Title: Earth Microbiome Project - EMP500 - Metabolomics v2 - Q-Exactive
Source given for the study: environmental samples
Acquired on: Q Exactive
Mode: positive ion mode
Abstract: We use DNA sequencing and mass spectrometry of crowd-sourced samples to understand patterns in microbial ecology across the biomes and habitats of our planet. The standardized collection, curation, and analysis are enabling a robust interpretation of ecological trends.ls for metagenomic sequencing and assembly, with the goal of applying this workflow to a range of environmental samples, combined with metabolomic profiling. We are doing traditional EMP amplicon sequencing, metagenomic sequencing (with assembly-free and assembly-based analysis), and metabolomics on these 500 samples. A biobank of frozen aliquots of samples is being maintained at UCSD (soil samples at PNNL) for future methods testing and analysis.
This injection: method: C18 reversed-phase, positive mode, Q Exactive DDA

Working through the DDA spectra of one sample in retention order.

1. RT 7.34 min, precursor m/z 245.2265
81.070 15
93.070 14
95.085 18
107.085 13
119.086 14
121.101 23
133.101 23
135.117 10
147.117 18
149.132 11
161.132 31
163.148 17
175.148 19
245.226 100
Composition C18H29+; not identified further. (p = 1.00).
Peak formulas, by exact mass: 245.226 = C18H29+ (precursor); 175.148 = C13H19+; 163.148 = C12H19+; 161.132 = C12H17+; 149.132 = C11H17+; 119.086 = C9H11+; 107.085 = C8H11+; 95.085 = C7H11+; 93.070 = C7H9+; 81.070 = C6H9+

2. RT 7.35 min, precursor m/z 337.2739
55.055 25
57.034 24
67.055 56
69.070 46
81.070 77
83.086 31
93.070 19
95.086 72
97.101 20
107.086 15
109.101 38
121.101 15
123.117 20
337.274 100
Composition C21H37O3+; not identified further. (p = 1.00).
Peak formulas, by exact mass: 337.274 = C21H37O3+ (precursor); 109.101 = C8H13+; 107.086 = C8H11+; 97.101 = C7H13+; 95.086 = C7H11+; 93.070 = C7H9+; 83.086 = C6H11+; 81.070 = C6H9+; 69.070 = C5H9+; 67.055 = C5H7+; 57.034 = C3H5O+; 55.055 = C4H7+

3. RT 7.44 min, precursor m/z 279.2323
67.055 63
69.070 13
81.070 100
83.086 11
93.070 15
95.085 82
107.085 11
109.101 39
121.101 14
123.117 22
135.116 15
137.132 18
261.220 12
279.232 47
Composition C18H31O2+; not identified further. (p = 1.00).
Peak formulas, by exact mass: 279.232 = C18H31O2+ (precursor); 261.220 = C18H29O+; 137.132 = C10H17+; 109.101 = C8H13+; 107.085 = C8H11+; 95.085 = C7H11+; 93.070 = C7H9+; 83.086 = C6H11+; 81.070 = C6H9+; 69.070 = C5H9+; 67.055 = C5H7+

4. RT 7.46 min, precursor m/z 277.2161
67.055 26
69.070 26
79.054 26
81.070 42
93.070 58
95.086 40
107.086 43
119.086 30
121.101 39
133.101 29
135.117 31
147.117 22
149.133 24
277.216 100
Composition C18H29O2+; not identified further. (p = 1.00).
Peak formulas, by exact mass: 277.216 = C18H29O2+ (precursor); 149.133 = C11H17+; 119.086 = C9H11+; 107.086 = C8H11+; 95.086 = C7H11+; 93.070 = C7H9+; 81.070 = C6H9+; 79.054 = C6H7+; 69.070 = C5H9+; 67.055 = C5H7+

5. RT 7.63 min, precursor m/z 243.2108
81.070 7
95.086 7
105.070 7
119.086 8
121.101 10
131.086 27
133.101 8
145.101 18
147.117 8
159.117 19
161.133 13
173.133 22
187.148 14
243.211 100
Composition C18H27+; not identified further. (p = 1.00).
Peak formulas, by exact mass: 243.211 = C18H27+ (precursor); 187.148 = C14H19+; 173.133 = C13H17+; 161.133 = C12H17+; 159.117 = C12H15+; 119.086 = C9H11+; 105.070 = C8H9+; 95.086 = C7H11+; 81.070 = C6H9+

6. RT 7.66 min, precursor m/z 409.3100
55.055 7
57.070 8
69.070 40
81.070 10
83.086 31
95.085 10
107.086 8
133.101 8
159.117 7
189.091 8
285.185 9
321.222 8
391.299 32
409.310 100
Composition C28H41O2+; not identified further. (p = 0.93).
Peak formulas, by exact mass: 409.310 = C28H41O2+ (precursor); 391.299 = C28H39O+; 321.222 = C23H29O+; 285.185 = C19H25O2+; 189.091 = C12H13O2+; 159.117 = C12H15+; 107.086 = C8H11+; 95.085 = C7H11+; 83.086 = C6H11+; 81.070 = C6H9+; 69.070 = C5H9+; 57.070 = C4H9+; 55.055 = C4H7+

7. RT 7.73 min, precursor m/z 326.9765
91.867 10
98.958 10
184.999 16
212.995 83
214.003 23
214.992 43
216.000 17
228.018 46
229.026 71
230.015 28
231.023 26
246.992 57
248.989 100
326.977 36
Unassigned.

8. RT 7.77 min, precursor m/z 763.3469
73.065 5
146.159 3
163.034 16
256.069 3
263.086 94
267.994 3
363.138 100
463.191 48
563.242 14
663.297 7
Unknown.

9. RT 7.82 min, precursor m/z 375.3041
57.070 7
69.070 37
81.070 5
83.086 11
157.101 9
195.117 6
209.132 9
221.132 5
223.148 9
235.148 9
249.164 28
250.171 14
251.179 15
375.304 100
Composition C28H39+; not identified further. (p = 1.00).
Peak formulas, by exact mass: 375.304 = C28H39+ (precursor); 251.179 = C19H23+; 250.171 = C19H22+•; 249.164 = C19H21+; 235.148 = C18H19+; 223.148 = C17H19+; 221.132 = C17H17+; 209.132 = C16H17+; 195.117 = C15H15+; 157.101 = C12H13+; 83.086 = C6H11+; 81.070 = C6H9+; 69.070 = C5H9+; 57.070 = C4H9+

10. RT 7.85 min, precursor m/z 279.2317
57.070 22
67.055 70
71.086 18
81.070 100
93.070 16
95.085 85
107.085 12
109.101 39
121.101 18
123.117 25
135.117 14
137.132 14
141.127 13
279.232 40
Composition C18H31O2+; not identified further. (p = 1.00).
Peak formulas, by exact mass: 279.232 = C18H31O2+ (precursor); 141.127 = C9H17O+; 137.132 = C10H17+; 109.101 = C8H13+; 107.085 = C8H11+; 95.085 = C7H11+; 93.070 = C7H9+; 81.070 = C6H9+; 71.086 = C5H11+; 67.055 = C5H7+; 57.070 = C4H9+

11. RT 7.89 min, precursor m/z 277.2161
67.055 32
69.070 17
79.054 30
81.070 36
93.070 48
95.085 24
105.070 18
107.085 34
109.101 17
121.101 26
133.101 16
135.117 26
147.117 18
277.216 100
Composition C18H29O2+; not identified further. (p = 1.00).
Peak formulas, by exact mass: 277.216 = C18H29O2+ (precursor); 109.101 = C8H13+; 107.085 = C8H11+; 105.070 = C8H9+; 95.085 = C7H11+; 93.070 = C7H9+; 81.070 = C6H9+; 79.054 = C6H7+; 69.070 = C5H9+; 67.055 = C5H7+

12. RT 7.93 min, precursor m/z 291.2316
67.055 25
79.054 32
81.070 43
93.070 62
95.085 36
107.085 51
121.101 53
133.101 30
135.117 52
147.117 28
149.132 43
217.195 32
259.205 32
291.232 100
Composition C19H31O2+; not identified further. (p = 1.00).
Peak formulas, by exact mass: 291.232 = C19H31O2+ (precursor); 259.205 = C18H27O+; 217.195 = C16H25+; 149.132 = C11H17+; 107.085 = C8H11+; 95.085 = C7H11+; 93.070 = C7H9+; 81.070 = C6H9+; 79.054 = C6H7+; 67.055 = C5H7+

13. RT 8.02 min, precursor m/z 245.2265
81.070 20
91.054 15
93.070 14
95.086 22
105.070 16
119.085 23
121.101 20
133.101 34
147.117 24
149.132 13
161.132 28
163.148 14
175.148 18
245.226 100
Composition C18H29+; not identified further. (p = 1.00).
Peak formulas, by exact mass: 245.226 = C18H29+ (precursor); 175.148 = C13H19+; 163.148 = C12H19+; 161.132 = C12H17+; 149.132 = C11H17+; 119.085 = C9H11+; 105.070 = C8H9+; 95.086 = C7H11+; 93.070 = C7H9+; 91.054 = C7H7+; 81.070 = C6H9+

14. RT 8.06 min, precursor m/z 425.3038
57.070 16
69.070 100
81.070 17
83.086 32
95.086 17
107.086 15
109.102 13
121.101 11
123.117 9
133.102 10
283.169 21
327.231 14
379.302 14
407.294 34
Composition C28H41O3+; not identified further. Likely class: Steroids and steroid derivatives. (p = 1.00).
Peak formulas, by exact mass: 407.294 = C28H39O2+; 327.231 = C22H31O2+; 283.169 = C19H23O2+; 109.102 = C8H13+; 107.086 = C8H11+; 95.086 = C7H11+; 83.086 = C6H11+; 81.070 = C6H9+; 69.070 = C5H9+; 57.070 = C4H9+

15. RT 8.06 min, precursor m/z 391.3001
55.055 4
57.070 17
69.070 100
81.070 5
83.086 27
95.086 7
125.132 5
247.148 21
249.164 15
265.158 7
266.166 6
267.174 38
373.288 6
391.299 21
Composition C28H39O+; not identified further. (p = 0.97).
Peak formulas, by exact mass: 391.299 = C28H39O+ (precursor); 373.288 = C28H37+; 267.174 = C19H23O+; 265.158 = C19H21O+; 249.164 = C19H21+; 247.148 = C19H19+; 125.132 = C9H17+; 95.086 = C7H11+; 83.086 = C6H11+; 81.070 = C6H9+; 69.070 = C5H9+; 57.070 = C4H9+

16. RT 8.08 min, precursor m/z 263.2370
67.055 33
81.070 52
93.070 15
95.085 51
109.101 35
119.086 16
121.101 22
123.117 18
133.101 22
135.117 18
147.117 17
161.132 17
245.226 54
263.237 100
Composition C18H31O+; not identified further. Likely class: Fatty Acyls. (p = 1.00).
Peak formulas, by exact mass: 263.237 = C18H31O+ (precursor); 245.226 = C18H29+; 161.132 = C12H17+; 119.086 = C9H11+; 109.101 = C8H13+; 95.085 = C7H11+; 93.070 = C7H9+; 81.070 = C6H9+; 67.055 = C5H7+

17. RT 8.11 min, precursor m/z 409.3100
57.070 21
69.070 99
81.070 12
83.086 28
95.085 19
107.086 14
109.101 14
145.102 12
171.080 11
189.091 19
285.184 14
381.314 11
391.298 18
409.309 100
Composition C28H41O2+; not identified further. (p = 0.99).
Peak formulas, by exact mass: 409.309 = C28H41O2+ (precursor); 391.298 = C28H39O+; 381.314 = C27H41O+; 189.091 = C12H13O2+; 171.080 = C12H11O+; 109.101 = C8H13+; 107.086 = C8H11+; 95.085 = C7H11+; 83.086 = C6H11+; 81.070 = C6H9+; 69.070 = C5H9+; 57.070 = C4H9+

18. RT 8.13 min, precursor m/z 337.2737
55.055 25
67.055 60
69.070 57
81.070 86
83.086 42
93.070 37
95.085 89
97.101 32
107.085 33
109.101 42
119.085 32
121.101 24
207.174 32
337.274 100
Composition C21H37O3+; not identified further. (p = 1.00).
Peak formulas, by exact mass: 337.274 = C21H37O3+ (precursor); 207.174 = C14H23O+; 119.085 = C9H11+; 109.101 = C8H13+; 107.085 = C8H11+; 97.101 = C7H13+; 95.085 = C7H11+; 93.070 = C7H9+; 83.086 = C6H11+; 81.070 = C6H9+; 69.070 = C5H9+; 67.055 = C5H7+; 55.055 = C4H7+

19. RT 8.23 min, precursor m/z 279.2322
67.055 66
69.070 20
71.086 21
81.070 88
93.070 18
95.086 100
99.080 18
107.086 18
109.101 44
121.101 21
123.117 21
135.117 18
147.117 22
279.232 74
Composition C18H31O2+; not identified further. Likely class: Fatty Acyls. (p = 1.00).
Peak formulas, by exact mass: 279.232 = C18H31O2+ (precursor); 109.101 = C8H13+; 107.086 = C8H11+; 99.080 = C6H11O+; 95.086 = C7H11+; 93.070 = C7H9+; 81.070 = C6H9+; 71.086 = C5H11+; 69.070 = C5H9+; 67.055 = C5H7+

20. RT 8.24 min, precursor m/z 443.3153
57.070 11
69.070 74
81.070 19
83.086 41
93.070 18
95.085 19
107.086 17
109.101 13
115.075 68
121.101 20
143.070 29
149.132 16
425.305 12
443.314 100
Composition C28H43O4+; not identified further. (p = 0.93).
Peak formulas, by exact mass: 443.314 = C28H43O4+ (precursor); 425.305 = C28H41O3+; 149.132 = C11H17+; 143.070 = C7H11O3+; 115.075 = C6H11O2+; 109.101 = C8H13+; 107.086 = C8H11+; 95.085 = C7H11+; 93.070 = C7H9+; 83.086 = C6H11+; 81.070 = C6H9+; 69.070 = C5H9+; 57.070 = C4H9+
